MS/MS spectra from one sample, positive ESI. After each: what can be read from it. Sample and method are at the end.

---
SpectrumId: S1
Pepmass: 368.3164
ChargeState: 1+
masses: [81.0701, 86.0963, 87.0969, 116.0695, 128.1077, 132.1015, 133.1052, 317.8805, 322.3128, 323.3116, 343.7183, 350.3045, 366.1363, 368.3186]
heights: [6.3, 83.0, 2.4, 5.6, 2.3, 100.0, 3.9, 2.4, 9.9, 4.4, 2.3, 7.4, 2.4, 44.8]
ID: Level 3: C22H41NO3 | [M+H]+ | FA 16:1 amide of leucine or isomer. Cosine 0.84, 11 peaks. Observed at 7.2 min.
Fragment ions: 81.0701: C6H9+; 86.0963: C5H12N+; 132.1015: C6H14NO2+; 350.3045: C22H40NO2+; 368.3186: C22H42NO3+ (precursor)

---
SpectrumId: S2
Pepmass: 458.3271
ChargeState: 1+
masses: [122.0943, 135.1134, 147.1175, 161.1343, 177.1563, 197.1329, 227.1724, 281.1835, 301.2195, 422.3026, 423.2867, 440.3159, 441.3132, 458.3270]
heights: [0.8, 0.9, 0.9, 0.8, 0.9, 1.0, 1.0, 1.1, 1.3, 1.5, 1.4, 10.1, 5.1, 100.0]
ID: Composition C28H44NO4+; not identified further. Observed at 5.6 min.
Fragment ions: 147.1175: C11H15+; 197.1329: C15H17+; 422.3026: C28H40NO2+; 423.2867: C28H39O3+; 440.3159: C28H42NO3+; 458.3270: C28H44NO4+ (precursor)

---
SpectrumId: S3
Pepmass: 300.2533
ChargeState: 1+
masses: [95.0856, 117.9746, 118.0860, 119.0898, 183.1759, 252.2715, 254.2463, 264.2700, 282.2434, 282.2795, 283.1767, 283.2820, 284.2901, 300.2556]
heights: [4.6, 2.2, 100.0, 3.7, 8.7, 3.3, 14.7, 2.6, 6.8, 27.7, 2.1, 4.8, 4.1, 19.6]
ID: Ion C17H34NO3+, likely [M+H]+ of C17H33NO3; structure open. Observed at 6.2 min.
Structure candidates for C17H33NO3 [M+H]+, most likely first: 0.21 Val-C12:0, CCCCCCCCCCCC(=O)NC(C(=O)O)C(C)C; 0.10 2-(dodecanoylamino)pentanoic acid, CCCCCCCCCCCC(=O)NC(CCC)C(=O)O; 0.69 other
Fragment ions: 95.0856: C7H11+; 118.0860: C5H12NO2+; 254.2463: C16H32NO+; 282.2434: C17H32NO2+; 300.2556: C17H34NO3+ (precursor)

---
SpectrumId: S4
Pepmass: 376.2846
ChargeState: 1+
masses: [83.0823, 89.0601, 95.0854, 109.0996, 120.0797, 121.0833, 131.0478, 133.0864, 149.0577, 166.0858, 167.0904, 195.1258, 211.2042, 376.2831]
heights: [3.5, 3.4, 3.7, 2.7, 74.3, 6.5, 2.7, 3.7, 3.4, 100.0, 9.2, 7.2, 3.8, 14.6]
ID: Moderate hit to N-Tetradecanoylphenylalanine, C(=O)(CCCCCCCCCCCCC)NC(Cc1ccccc1)C(=O)O; C23H37NO3 as [M+H]+. The formula is firmer than the structure. Chain isomers are possible. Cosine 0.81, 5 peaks. Observed at 7.0 min.
Fragment ions: 95.0854: C7H11+; 120.0797: C8H10N+; 166.0858: C9H12NO2+; 211.2042: C14H27O+; 376.2831: C23H38NO3+ (precursor)

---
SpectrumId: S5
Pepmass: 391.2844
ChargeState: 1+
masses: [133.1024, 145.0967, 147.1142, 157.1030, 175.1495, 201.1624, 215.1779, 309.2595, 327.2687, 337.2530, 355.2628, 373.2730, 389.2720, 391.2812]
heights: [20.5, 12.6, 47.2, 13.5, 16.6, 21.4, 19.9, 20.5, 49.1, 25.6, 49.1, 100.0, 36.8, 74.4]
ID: Composition C24H39O4+; not identified further. Class: Steroids and steroid derivatives. Observed at 5.0 min.
Structure candidates for C24H38O4 [M+H]+, most likely first: 0.10 12-Ketolithocholic acid, CC(CCC(=O)O)C1CCC2C3CCC4CC(O)CCC4(C)C3CC(=O)C12C; 0.08 3beta-Hydroxy-11-oxo-5beta-cholan-24-oic Acid, CC(CCC(=O)O)C1CCC2C3CCC4CC(O)CCC4(C)C3C(=O)CC12C; 0.04 3a,7k-chenodeoxy-cholic-acid, CC(CCC(=O)O)C1CCC2C3C(=O)CC4CC(O)CCC4(C)C3CCC12C; 0.78 other
Fragment ions: 201.1624: C15H21+; 215.1779: C16H23+; 327.2687: C23H35O+; 337.2530: C24H33O+; 355.2628: C24H35O2+; 373.2730: C24H37O3+; 391.2812: C24H39O4+ (precursor)

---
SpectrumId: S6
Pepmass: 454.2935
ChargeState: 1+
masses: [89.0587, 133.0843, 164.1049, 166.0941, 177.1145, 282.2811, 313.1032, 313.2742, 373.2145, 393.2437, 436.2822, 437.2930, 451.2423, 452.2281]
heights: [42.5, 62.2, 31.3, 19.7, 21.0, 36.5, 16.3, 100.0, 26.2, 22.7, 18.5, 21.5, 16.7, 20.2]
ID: [M+H]+ of LPE 16:0, C21H44NO7P (rule-based lipid annotation). Observed at 6.0 min.
Fragment ions: 89.0587: C4H9O2+; 313.2742: C19H37O3+; 373.2145: C19H34O5P+; 436.2822: C21H43NO6P+

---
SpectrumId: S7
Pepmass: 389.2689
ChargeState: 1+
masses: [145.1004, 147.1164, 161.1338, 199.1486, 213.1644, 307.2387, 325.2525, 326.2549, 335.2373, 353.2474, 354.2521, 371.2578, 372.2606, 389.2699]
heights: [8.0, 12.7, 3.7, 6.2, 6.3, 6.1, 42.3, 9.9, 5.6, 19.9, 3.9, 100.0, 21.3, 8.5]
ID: Composition C24H37O4+; not identified further. Class: Steroids and steroid derivatives. Observed at 5.3 min.
Fragment ions: 145.1004: C11H13+; 147.1164: C11H15+; 199.1486: C15H19+; 213.1644: C16H21+; 325.2525: C23H33O+; 335.2373: C24H31O+; 353.2474: C24H33O2+; 371.2578: C24H35O3+; 389.2699: C24H37O4+ (precursor)

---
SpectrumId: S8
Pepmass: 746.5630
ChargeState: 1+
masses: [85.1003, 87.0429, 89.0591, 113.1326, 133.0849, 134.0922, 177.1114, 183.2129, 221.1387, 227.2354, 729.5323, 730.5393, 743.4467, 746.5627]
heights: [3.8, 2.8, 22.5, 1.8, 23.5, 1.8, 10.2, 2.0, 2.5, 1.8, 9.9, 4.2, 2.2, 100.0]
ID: Ion C37H80NO13+, likely [M+NH4]+ of C37H76O13; structure open. Observed at 6.9 min.
Structure candidates for C37H76O13 [M+NH4]+, most likely first: 0.34 CCCCCCCCCCCCCOCCOCCOCCOCCOCCOCCOCCOCCOCCOCCOCCOCCO; 0.06 CC(C)CCCCCCCCCCOCCOCCOCCOCCOCCOCCOCCOCCOCCOCCOCCOCCO; 0.60 other
Fragment ions: 85.1003: C6H13+; 89.0591: C4H9O2+; 113.1326: C8H17+; 221.1387: C10H21O5+; 227.2354: C15H31O+; 729.5323: C37H77O13+; 746.5627: C37H80NO13+ (precursor)

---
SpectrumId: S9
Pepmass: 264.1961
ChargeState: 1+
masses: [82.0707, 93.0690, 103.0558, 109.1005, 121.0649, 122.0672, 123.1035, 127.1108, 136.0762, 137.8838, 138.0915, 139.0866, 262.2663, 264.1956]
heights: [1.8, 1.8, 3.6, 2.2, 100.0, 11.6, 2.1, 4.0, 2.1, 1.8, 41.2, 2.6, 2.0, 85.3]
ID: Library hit: C(CCCCC)CC(=O)NCCc1ccc(O)cc1; C16H25NO2; [M+H]+. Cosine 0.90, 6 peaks. Observed at 4.9 min.
Fragment ions: 93.0690: C7H9+; 109.1005: C8H13+; 121.0649: C8H9O+; 127.1108: C8H15O+; 138.0915: C8H12NO+; 264.1956: C16H26NO2+ (precursor)

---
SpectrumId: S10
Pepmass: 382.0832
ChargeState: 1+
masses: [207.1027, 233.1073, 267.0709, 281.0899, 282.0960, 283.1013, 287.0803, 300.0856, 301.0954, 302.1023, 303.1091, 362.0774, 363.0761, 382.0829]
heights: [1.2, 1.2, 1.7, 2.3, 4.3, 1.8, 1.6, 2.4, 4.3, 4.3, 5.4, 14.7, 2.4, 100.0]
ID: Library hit: celecoxib; C17H14F3N3O2S; [M+H]+; Cc1ccc(-c2cc(C(F)(F)F)nn2-c2ccc(S(N)(=O)=O)cc2)cc1. Observed at 5.6 min.
Fragment ions: 300.0856: C17H15FNOS+; 301.0954: C17H12F3N2+ from *c1ccc(-n2nc(C(F)(F)F)cc2-c2ccc(C)cc2)cc1; 302.1023: C17H13F3N2+•; 303.1091: C17H14F3N2+ from *c1ccc(-n2nc(C(F)(F)F)cc2-c2ccc(C)cc2)cc1; 362.0774: C17H14F2N3O2S+; 382.0829: C17H15F3N3O2S+ (precursor)

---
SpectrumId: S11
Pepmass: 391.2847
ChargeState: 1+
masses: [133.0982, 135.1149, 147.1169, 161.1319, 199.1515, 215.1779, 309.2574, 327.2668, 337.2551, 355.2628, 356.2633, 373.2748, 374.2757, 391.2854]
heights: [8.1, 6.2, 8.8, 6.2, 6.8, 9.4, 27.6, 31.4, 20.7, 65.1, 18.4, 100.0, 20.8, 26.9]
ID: C24H38O4, [M+H]+: 12-Ketolithocholic acid or an isomer (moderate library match). CC(CCC(=O)O)C1CCC2C3CCC4CC(O)CCC4(C)C3CC(=O)C12C. Compound class: Lipids and lipid-like molecules > Steroids and steroid derivatives. Observed at 5.1 min.
Fragment ions: 161.1319: C12H17+; 215.1779: C16H23+; 309.2574: C23H33+; 327.2668: C23H35O+; 355.2628: C24H35O2+; 373.2748: C24H37O3+; 391.2854: C24H39O4+ (precursor)

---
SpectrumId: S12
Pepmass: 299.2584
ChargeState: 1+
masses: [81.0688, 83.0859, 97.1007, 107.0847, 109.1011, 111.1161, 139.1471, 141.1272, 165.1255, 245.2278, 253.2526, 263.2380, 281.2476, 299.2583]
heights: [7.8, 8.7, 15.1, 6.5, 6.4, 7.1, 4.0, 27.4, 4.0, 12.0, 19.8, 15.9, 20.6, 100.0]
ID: Composition C18H35O3+; not identified further. Observed at 6.7 min.
Fragment ions: 81.0688: C6H9+; 83.0859: C6H11+; 97.1007: C7H13+; 107.0847: C8H11+; 109.1011: C8H13+; 111.1161: C8H15+; 139.1471: C10H19+; 141.1272: C9H17O+; 253.2526: C17H33O+; 281.2476: C18H33O2+; 299.2583: C18H35O3+ (precursor)

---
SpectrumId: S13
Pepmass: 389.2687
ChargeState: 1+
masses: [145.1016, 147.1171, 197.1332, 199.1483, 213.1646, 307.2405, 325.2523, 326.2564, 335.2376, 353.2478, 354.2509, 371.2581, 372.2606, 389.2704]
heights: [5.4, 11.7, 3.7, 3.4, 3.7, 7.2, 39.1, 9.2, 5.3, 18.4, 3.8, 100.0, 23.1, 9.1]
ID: Composition C24H37O4+; not identified further. Class: Steroids and steroid derivatives. Observed at 5.3 min.
Fragment ions: 145.1016: C11H13+; 147.1171: C11H15+; 307.2405: C23H31+; 325.2523: C23H33O+; 335.2376: C24H31O+; 353.2478: C24H33O2+; 371.2581: C24H35O3+; 389.2704: C24H37O4+ (precursor)

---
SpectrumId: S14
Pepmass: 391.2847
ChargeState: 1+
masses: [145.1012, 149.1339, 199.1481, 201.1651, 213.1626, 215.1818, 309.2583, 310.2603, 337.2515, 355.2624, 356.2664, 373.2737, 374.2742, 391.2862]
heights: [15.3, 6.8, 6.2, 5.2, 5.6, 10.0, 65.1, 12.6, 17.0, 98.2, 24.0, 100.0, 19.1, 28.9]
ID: Neutral formula C24H38O4 ([M+H]+); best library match 12-Ketolithocholic acid, SMILES CC(CCC(=O)O)C1CCC2C3CCC4CC(O)CCC4(C)C3CC(=O)C12C. Observed at 5.2 min.
Fragment ions: 145.1012: C11H13+; 199.1481: C15H19+; 213.1626: C16H21+; 309.2583: C23H33+; 337.2515: C24H33O+; 355.2624: C24H35O2+; 373.2737: C24H37O3+; 391.2862: C24H39O4+ (precursor)

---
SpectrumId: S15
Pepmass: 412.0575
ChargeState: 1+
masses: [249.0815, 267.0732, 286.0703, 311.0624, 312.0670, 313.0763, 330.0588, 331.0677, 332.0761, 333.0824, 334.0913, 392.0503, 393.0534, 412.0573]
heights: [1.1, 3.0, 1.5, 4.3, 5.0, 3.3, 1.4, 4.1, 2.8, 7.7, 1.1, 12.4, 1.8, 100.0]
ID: Composition C17H13F3N3O4S+; not identified further. Class: Azoles. Observed at 4.7 min.
Fragment ions: 313.0763: C17H11F2N2O2+; 330.0588: C17H13FNO3S+; 331.0677: C17H10F3N2O2+; 332.0761: C17H11F3N2O2+•; 333.0824: C17H12F3N2O2+; 392.0503: C17H12F2N3O4S+; 412.0573: C17H13F3N3O4S+ (precursor)

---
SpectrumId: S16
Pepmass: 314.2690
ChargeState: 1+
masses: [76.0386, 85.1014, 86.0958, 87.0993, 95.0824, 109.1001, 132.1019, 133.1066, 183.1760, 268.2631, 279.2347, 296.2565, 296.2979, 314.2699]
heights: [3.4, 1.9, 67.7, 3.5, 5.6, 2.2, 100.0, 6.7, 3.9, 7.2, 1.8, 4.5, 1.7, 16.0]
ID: Ion C18H36NO3+, likely [M+H]+ of C18H35NO3; structure open. Class: Carboxylic acids and derivatives. Observed at 6.4 min.
Structure candidates for C18H35NO3 [M+H]+, most likely first: 0.30 2-(dodecanoylamino)-4-methylpentanoic acid, CCCCCCCCCCCC(=O)NC(CC(C)C)C(=O)O; 0.70 other
Fragment ions: 86.0958: C5H12N+; 132.1019: C6H14NO2+; 268.2631: C17H34NO+; 296.2565: C18H34NO2+; 314.2699: C18H36NO3+ (precursor)

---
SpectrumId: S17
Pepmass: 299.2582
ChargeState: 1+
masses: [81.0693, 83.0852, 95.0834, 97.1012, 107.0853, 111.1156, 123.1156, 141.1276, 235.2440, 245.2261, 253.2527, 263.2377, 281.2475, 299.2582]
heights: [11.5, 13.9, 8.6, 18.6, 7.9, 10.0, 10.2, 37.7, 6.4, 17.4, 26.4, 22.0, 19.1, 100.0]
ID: Composition C18H35O3+; not identified further. Observed at 6.7 min.
Fragment ions: 81.0693: C6H9+; 83.0852: C6H11+; 97.1012: C7H13+; 107.0853: C8H11+; 123.1156: C9H15+; 141.1276: C9H17O+; 245.2261: C18H29+; 253.2527: C17H33O+; 263.2377: C18H31O+; 281.2475: C18H33O2+; 299.2582: C18H35O3+ (precursor)

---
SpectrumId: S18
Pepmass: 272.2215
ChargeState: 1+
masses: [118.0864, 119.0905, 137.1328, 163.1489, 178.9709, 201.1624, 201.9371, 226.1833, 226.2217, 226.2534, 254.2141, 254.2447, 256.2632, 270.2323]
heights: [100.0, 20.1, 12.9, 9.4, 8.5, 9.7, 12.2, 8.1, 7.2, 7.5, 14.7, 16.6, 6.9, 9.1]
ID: Ion C15H30NO3+, likely [M+H]+ of C15H29NO3; structure open. Observed at 5.5 min.
Fragment ions: 118.0864: C5H12NO2+; 137.1328: C10H17+; 201.1624: C15H21+

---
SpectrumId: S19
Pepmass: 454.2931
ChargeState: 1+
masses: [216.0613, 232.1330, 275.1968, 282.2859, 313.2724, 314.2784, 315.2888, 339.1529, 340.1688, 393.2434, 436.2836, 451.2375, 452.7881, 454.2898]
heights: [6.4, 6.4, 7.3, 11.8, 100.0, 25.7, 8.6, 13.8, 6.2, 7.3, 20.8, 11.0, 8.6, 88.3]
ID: Fragments are those of a lysophosphatidylethanolamine. Mass fits LPE 16:0, C21H44NO7P, as [M+H]+. Observed at 5.9 min.
Fragment ions: 232.1330: C14H18NO2+; 313.2724: C19H37O3+; 315.2888: C19H39O3+; 436.2836: C21H43NO6P+; 454.2898: C21H45NO7P+ (precursor)

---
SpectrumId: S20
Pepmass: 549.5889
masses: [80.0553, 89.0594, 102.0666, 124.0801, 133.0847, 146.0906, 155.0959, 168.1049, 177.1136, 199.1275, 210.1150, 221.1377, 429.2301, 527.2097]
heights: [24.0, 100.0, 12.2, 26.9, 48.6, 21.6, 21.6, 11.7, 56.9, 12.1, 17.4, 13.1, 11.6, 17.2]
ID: No annotation. Observed at 4.3 min.

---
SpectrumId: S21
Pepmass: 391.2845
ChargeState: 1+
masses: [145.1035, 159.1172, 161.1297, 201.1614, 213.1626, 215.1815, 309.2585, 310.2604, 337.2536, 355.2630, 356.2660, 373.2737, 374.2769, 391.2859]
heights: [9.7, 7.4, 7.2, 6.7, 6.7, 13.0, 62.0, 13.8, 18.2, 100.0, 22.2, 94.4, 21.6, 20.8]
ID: Tentative: 12-Ketolithocholic acid (C24H38O4, [M+H]+), CC(CCC(=O)O)C1CCC2C3CCC4CC(O)CCC4(C)C3CC(=O)C12C, or a close isomer. (Lipids and lipid-like molecules > Steroids and steroid derivatives). Observed at 5.2 min.
Fragment ions: 213.1626: C16H21+; 309.2585: C23H33+; 337.2536: C24H33O+; 355.2630: C24H35O2+; 373.2737: C24H37O3+; 391.2859: C24H39O4+ (precursor)

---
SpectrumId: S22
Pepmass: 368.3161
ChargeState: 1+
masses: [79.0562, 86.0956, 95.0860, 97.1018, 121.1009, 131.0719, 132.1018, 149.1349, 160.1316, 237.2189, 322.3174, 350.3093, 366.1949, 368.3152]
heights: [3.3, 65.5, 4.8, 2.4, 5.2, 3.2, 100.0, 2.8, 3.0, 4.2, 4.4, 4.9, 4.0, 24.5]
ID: Lipid FA 16:1 amide of leucine (C22H41NO3, [M+H]+); chains and positions are not fixed. Observed at 7.2 min.
Fragment ions: 86.0956: C5H12N+; 95.0860: C7H11+; 121.1009: C9H13+; 132.1018: C6H14NO2+; 368.3152: C22H42NO3+ (precursor)

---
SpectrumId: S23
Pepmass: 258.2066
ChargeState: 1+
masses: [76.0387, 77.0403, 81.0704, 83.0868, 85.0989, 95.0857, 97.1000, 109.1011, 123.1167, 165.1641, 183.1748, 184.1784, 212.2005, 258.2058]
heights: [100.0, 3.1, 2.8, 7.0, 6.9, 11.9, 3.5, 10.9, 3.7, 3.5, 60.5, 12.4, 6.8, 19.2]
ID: [M+H]+ of C14H27NO3. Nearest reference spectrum N-Lauroylglycine, CCCCCCCCCCCC(=O)NCC(=O)O; the fit is partial, so an isomer is as likely. The spectrum does not place double bonds or branches. (Organic acids and derivatives > Carboxylic acids and derivatives). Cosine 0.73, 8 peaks. Observed at 5.6 min.
Fragment ions: 76.0387: C2H6NO2+; 81.0704: C6H9+; 95.0857: C7H11+; 109.1011: C8H13+; 123.1167: C9H15+; 183.1748: C12H23O+; 258.2058: C14H28NO3+ (precursor)

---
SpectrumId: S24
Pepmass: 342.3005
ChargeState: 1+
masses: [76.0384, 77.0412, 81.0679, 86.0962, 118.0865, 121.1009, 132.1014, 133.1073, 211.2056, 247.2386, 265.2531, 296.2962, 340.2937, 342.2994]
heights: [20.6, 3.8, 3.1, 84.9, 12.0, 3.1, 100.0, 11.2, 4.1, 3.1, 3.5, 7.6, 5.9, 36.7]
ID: Ion C20H40NO3+, likely [M+H]+ of C20H39NO3; structure open. Class: Carboxylic acids and derivatives. Observed at 7.0 min.
Structure candidates for C20H39NO3 [M+H]+, most likely first: 0.30 Leu-C14:0, CCCCCCCCCCCCCC(=O)NC(CC(C)C)C(=O)O; 0.70 other
Fragment ions: 76.0384: C2H6NO2+; 86.0962: C5H12N+; 118.0865: C5H12NO2+; 132.1014: C6H14NO2+; 211.2056: C14H27O+; 342.2994: C20H40NO3+ (precursor)

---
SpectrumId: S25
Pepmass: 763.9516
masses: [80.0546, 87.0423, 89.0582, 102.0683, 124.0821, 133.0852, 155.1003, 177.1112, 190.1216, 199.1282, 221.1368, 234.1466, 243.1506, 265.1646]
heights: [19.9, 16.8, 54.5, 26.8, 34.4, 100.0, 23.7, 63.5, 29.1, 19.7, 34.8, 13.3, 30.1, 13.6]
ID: Not annotated. Observed at 4.5 min.

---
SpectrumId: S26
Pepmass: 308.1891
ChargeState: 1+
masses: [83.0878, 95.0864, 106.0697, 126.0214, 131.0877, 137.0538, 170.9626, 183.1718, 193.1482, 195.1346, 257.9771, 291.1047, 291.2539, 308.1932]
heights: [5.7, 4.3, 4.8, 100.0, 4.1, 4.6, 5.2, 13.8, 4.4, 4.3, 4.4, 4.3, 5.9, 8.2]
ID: Ion C14H30NO4S+, likely [M+H]+ of C14H29NO4S; structure open. Observed at 4.6 min.
Fragment ions: 126.0214: C2H8NO3S+; 131.0877: C7H15S+

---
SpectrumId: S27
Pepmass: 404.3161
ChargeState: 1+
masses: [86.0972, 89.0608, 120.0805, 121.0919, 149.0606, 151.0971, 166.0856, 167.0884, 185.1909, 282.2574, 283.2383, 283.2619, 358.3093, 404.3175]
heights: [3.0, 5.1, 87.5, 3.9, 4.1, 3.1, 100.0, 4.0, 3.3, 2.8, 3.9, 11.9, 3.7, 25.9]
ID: Neutral formula C25H41NO3 ([M+H]+); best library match Phe-C16:0, SMILES CCCCCCCCCCCCCCCC(=O)NC(Cc1ccccc1)C(=O)O. Ambiguous: FA 16:0 amide of phenylalanine fits too. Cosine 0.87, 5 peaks. Observed at 7.6 min.
Fragment ions: 120.0805: C8H10N+; 166.0856: C9H12NO2+; 283.2619: C18H35O2+; 358.3093: C24H40NO+; 404.3175: C25H42NO3+ (precursor)

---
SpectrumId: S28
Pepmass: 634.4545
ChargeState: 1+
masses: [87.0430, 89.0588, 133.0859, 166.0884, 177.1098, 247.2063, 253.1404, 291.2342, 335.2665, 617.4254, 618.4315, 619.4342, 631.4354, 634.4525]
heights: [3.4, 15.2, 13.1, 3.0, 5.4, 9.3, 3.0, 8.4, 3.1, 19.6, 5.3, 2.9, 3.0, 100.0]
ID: [M+NH4]+ of C33H60O10: Nonoxynol-9, CCCCCCCCCc1ccc(OCCOCCOCCOCCOCCOCCOCCOCCOCCO)cc1, or an isomer much like it. Class: Phenol ethers. Observed at 6.5 min.
Structure candidates for C33H60O10 [M+NH4]+, most likely first: 0.50 Nonoxynol-9, CCCCCCCCCc1ccc(OCCOCCOCCOCCOCCOCCOCCOCCOCCO)cc1; 0.07 CCC(C)CCC(CC)c1ccc(OCCOCCOCCOCCOCCOCCOCCOCCOCCO)cc1; 0.06 CCC(C)CC(C)(CC)c1ccc(OCCOCCOCCOCCOCCOCCOCCOCCOCCO)cc1; 0.05 CCCCCCC(C)(C)c1ccc(OCCOCCOCCOCCOCCOCCOCCOCCOCCO)cc1; 0.32 other
Fragment ions: 87.0430: C4H7O2+; 89.0588: C4H9O2+; 247.2063: C17H27O+; 617.4254: C33H61O10+; 634.4525: C33H64NO10+ (precursor)

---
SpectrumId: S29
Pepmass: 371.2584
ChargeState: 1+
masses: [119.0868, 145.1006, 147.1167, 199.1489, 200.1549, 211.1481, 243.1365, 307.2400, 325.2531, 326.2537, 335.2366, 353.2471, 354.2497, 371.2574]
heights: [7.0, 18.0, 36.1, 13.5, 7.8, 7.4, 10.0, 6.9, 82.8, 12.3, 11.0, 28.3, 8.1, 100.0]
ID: Composition C24H35O3+; not identified further. Class: Steroids and steroid derivatives. Observed at 5.3 min.
Fragment ions: 145.1006: C11H13+; 147.1167: C11H15+; 211.1481: C16H19+; 243.1365: C16H19O2+; 307.2400: C23H31+; 325.2531: C23H33O+; 335.2366: C24H31O+; 353.2471: C24H33O2+; 371.2574: C24H35O3+ (precursor)

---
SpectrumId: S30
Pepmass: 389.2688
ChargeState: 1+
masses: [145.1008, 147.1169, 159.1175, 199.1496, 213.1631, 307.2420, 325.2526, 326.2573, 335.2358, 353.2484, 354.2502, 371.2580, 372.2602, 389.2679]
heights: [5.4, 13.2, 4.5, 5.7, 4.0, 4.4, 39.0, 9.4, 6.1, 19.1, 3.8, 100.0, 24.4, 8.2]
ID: Composition C24H37O4+; not identified further. Class: Steroids and steroid derivatives. Observed at 5.3 min.
Fragment ions: 145.1008: C11H13+; 147.1169: C11H15+; 159.1175: C12H15+; 307.2420: C23H31+; 325.2526: C23H33O+; 335.2358: C24H31O+; 353.2484: C24H33O2+; 371.2580: C24H35O3+; 389.2679: C24H37O4+ (precursor)

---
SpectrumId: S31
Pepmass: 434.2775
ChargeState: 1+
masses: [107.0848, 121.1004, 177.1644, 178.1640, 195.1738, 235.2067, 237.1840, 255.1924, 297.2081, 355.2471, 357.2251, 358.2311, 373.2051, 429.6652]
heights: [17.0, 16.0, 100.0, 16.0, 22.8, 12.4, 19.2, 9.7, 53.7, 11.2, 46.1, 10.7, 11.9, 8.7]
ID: Composition C21H40NO8+; not identified further. Class: Carboxylic acids and derivatives. Observed at 5.8 min.
Fragment ions: 107.0848: C8H11+; 121.1004: C9H13+; 177.1644: C13H21+; 195.1738: C13H23O+; 237.1840: C15H25O2+; 297.2081: C20H27NO+•; 355.2471: C20H35O5+; 357.2251: C19H33O6+

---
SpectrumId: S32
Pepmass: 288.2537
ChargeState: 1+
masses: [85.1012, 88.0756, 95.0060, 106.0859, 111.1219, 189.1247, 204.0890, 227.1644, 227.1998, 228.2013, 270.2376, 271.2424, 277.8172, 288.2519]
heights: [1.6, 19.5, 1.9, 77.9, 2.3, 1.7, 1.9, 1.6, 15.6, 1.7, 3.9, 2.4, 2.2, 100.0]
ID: [M+H]+ of C16H33NO3: Lauryl diethanolamide, CCCCCCCCCCCC(=O)N(CCO)CCO, or an isomer much like it. Class: Fatty Acyls. Observed at 5.4 min.
Structure candidates for C16H33NO3 [M+H]+, most likely first: 0.16 Lauryl diethanolamide, CCCCCCCCCCCC(=O)N(CCO)CCO; 0.84 other
Fragment ions: 88.0756: C4H10NO+; 106.0859: C4H12NO2+; 227.1998: C14H27O2+; 288.2519: C16H34NO3+ (precursor)

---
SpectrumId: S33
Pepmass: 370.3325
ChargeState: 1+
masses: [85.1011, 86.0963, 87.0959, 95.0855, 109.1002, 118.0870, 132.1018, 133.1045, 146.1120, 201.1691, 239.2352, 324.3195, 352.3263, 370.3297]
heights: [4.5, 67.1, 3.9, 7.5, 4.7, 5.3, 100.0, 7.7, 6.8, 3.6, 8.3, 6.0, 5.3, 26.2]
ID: Ion C22H44NO3+, likely [M+H]+ of C22H43NO3; structure open. Class: Carboxylic acids and derivatives. Observed at 7.6 min.
Structure candidates for C22H43NO3 [M+H]+, most likely first: 0.30 Leu-C16:0, CCCCCCCCCCCCCCCC(=O)NC(CC(C)C)C(=O)O; 0.09 N-Palmitoyl isoleucine, CCCCCCCCCCCCCCCC(=O)NC(C(=O)O)C(C)CC; 0.61 other
Fragment ions: 85.1011: C6H13+; 86.0963: C5H12N+; 95.0855: C7H11+; 109.1002: C8H13+; 118.0870: C5H12NO2+; 132.1018: C6H14NO2+; 239.2352: C16H31O+; 370.3297: C22H44NO3+ (precursor)

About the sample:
Organism: Homo sapiens
Instrument: maXis
Study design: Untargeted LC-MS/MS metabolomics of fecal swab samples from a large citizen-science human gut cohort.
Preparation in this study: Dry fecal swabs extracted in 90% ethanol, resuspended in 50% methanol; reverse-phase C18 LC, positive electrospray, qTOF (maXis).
Material: feces
Clinical group: unhealthy (not otherwise specified)
Extract: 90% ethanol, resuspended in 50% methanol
Data set: AmericanGut3K dataset
